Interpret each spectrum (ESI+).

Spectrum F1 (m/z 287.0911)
[97.9212, 35]; [121.0647, 35] C8H9O+; [135.0812, 54] C9H11O+; [153.0182, 672] C7H5O4+; [154.0211, 149]; [161.0598, 150] C10H9O2+; [171.0273, 90] C7H7O5+; [179.0383, 30]; [229.0846, 44]; [287.0927, 1000] C16H15O5+ (precursor)
Annotation: [M+H]+ of C16H14O5. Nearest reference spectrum isosakuranetin, COc1ccc(C2CC(=O)c3c(O)cc(O)cc3O2)cc1; the fit is partial, so an isomer is as likely. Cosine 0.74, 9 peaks. It comes off at 3.6 min.

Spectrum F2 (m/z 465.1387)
[127.0380, 66] C6H7O3+; [145.0274, 143] C9H5O2+; [177.0543, 1000] C10H9O3+; [178.0579, 50]; [313.0706, 88] C17H13O6+; [321.1012, 45]; [339.1089, 96] C16H19O8+; [343.0791, 64] C18H15O7+; [427.0992, 53]; [463.1258, 173]
Annotation: C22H25O11+; most likely C22H24O11 as [M+H]+. No structure assigned. Class: Cinnamic acids and derivatives. Estimated probability 0.97. It comes off at 2.5 min.
Possible structures for C22H24O11 [M+H]+ (probability): 49% COc1cc(C=CC(=O)OCC2OC(Oc3c(C)occc3=O)C(O)C(O)C2O)ccc1O | 51% something else

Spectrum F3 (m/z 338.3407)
[83.0847, 30] C6H11+; [85.0998, 27] C6H13+; [95.0855, 36] C7H11+; [97.0655, 33] C6H9O+; [97.1009, 63] C7H13+; [100.0750, 51] C5H10NO+; [114.0900, 37] C6H12NO+; [303.3050, 27] C22H39+ loss of H2O + NH3; [321.3146, 112] C22H41O+ loss of NH3; [338.3412, 1000] C22H44NO+ (precursor)
Annotation: C22H44NO+; most likely C22H43NO as [M+H]+. No structure assigned. Class: Fatty Acyls. Estimated probability 0.92. It comes off at 11.3 min.

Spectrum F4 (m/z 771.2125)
[177.0546, 1000] C10H9O3+; [325.0735, 237] C11H17O11+; [337.0695, 193] C19H13O6+; [355.0779, 168]; [379.0796, 179] C21H15O7+; [439.1053, 123]; [457.1109, 315] C23H21O10+; [753.2068, 210] C37H37O17+ loss of H2O; [754.2097, 117]; [771.2186, 593] C37H39O18+ (precursor)
Annotation: Ion formula C37H39O18+; adduct and structure open. Estimated probability 1.00. It comes off at 3.2 min.

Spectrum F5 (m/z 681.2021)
[85.0280, 181] C4H5O2+; [129.0542, 110] C6H9O3+; [153.0178, 190] C7H5O4+; [285.0735, 333] C16H13O5+; [287.0903, 1000] C16H15O5+; [288.0976, 148]; [325.1088, 104] C19H17O5+; [329.1047, 99]; [389.1585, 99] C21H25O7+; [535.1459, 134] C25H27O13+
Annotation: Ion formula C31H37O17+; adduct and structure open. Estimated probability 0.90. It comes off at 3.9 min.

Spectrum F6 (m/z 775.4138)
[165.0967, 41]; [396.1921, 53]; [491.3387, 32]; [551.3217, 33]; [576.3270, 34]; [747.4252, 53]; [754.4028, 30]; [759.3774, 36] C37H52N8NaO8+ loss of CH4; [772.3928, 33]; [775.4090, 1000] C38H56N8NaO8+ (precursor)
Annotation: C38H56N8NaO8+; most likely C38H56N8O8 as [M+Na]+. No structure assigned. Class: Carboxylic acids and derivatives. This ion alone may not settle the call. Estimated probability 0.90. It comes off at 4.6 min.

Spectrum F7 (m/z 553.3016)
[86.0959, 100] C5H12N+; [188.1432, 124] C13H18N+; [232.1573, 63]; [259.1419, 96]; [383.1967, 55]; [440.2161, 67] C24H30N3O5+; [468.2115, 283] C25H30N3O6+ loss of C5H11N; [469.2157, 83]; [536.2757, 99] C30H38N3O6+ loss of NH3; [553.3018, 1000] C30H41N4O6+ (precursor)
Annotation: Ion formula C30H41N4O6+; adduct and structure open. Estimated probability 0.93. It comes off at 2.7 min.

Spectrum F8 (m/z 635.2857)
[446.2110, 28]; [447.2130, 27]; [474.2086, 29]; [475.2083, 28]; [519.2336, 36]; [547.2774, 46]; [575.2656, 161] C35H35N4O4+ loss of C2H4O2; [576.2694, 52]; [607.2963, 26] C36H39N4O5+ loss of CO; [635.2853, 1000] C37H39N4O6+ (precursor)
Annotation: C37H39N4O6+; most likely C37H38N4O6 as [M+H]+. No structure assigned. Estimated probability 0.91. It comes off at 10.4 min.

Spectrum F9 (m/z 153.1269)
[105.0689, 79] C8H9+ loss of C2H8O; [106.9805, 70]; [107.0867, 82] C8H11+ loss of C2H6O; [128.0574, 55]; [135.1163, 149] C10H15+ loss of H2O; [147.1735, 73]; [147.1894, 49]; [153.1265, 1000] C10H17O+ (precursor)
Annotation: C10H17O+; most likely C10H16O as [M+H]+. No structure assigned. Estimated probability 0.95. It comes off at 6.2 min.
Possible structures for C10H16O [M+H]+ (probability): 34% Carveol, C=C(C)C1CC=C(C)C(O)C1 | 66% something else

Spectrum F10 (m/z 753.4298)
[198.1225, 79] C9H16N3O2+; [217.1330, 62] C13H17N2O+; [226.1189, 245] C10H16N3O3+; [245.1278, 54] C14H17N2O2+; [339.2030, 67]; [396.2220, 128]; [481.3127, 54]; [640.3442, 87]; [713.3721, 67]; [753.4303, 1000] C38H57N8O8+ (precursor)
Annotation: C38H57N8O8+; most likely C38H56N8O8 as [M+H]+. No structure assigned. Estimated probability 0.93. It comes off at 4.6 min.

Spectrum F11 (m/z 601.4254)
[121.1014, 197] C9H13+; [145.1011, 217] C11H13+; [157.1028, 197]; [167.1047, 243]; [171.1152, 207] C13H15+; [221.1530, 226] C14H21O2+; [223.1486, 260] C17H19+; [583.4135, 311] C40H55O3+ loss of H2O; [584.4235, 251]; [601.4237, 1000]
Annotation: Ion formula C40H57O4+; adduct and structure open. Estimated probability 1.00. It comes off at 9.5 min.

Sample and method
Organism: Citrus sinensis
Mass spectrometer: maXis 4G
Preparation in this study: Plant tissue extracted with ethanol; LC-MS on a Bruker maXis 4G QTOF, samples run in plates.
This injection: health: Sick; hlb disease rating: 4.5; genotype: rootstock: 897 (Cleo x Flying Dragon Trifoliate); material: Leaf; strain: Ruby Red
Title: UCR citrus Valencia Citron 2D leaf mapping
